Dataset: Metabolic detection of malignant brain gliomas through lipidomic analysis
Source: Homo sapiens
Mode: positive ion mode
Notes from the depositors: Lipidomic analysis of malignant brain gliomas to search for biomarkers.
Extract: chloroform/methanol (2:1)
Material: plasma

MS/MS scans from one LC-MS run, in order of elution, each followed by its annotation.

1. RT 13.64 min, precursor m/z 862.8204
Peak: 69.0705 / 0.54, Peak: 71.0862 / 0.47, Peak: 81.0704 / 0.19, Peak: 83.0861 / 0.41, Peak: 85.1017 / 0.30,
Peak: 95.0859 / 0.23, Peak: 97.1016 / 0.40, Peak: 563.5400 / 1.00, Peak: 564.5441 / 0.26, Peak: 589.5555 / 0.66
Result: Likely formula C55H104O5 ([M+NH4]+, ion C55H108NO5+). (p = 0.99).
Annotated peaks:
- 69.0705 = C5H9+
- 71.0862 = C5H11+
- 81.0704 = C6H9+
- 83.0861 = C6H11+
- 85.1017 = C6H13+
- 95.0859 = C7H11+
- 97.1016 = C7H13+
- 563.5400 = C37H71O3+
- 589.5555 = C39H73O3+

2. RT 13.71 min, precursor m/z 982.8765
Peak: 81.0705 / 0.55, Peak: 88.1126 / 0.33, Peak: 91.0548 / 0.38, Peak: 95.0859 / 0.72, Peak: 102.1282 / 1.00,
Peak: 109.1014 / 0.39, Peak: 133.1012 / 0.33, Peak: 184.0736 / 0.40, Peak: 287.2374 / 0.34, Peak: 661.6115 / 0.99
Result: Formula only (level 4): ion C63H116NO6+; adduct uncertain.
Annotated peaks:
- 81.0705 = C6H9+
- 88.1126 = C5H14N+
- 91.0548 = C7H7+
- 95.0859 = C7H11+
- 102.1282 = C6H16N+
- 109.1014 = C8H13+
- 133.1012 = C10H13+
- 287.2374 = C20H31O+
- 661.6115 = C43H81O4+

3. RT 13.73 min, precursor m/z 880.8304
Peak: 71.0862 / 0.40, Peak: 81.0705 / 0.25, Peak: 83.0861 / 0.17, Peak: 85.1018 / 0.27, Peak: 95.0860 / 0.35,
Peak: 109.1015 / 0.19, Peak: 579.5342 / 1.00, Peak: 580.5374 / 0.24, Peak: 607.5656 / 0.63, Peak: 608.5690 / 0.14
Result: triacylglycerol; TG 52:0; C55H106O6; [M+NH4]+.
Annotated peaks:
- 71.0862 = C5H11+
- 81.0705 = C6H9+
- 83.0861 = C6H11+
- 85.1018 = C6H13+
- 95.0860 = C7H11+
- 109.1015 = C8H13+
- 579.5342 = C37H71O4+
- 607.5656 = C39H75O4+
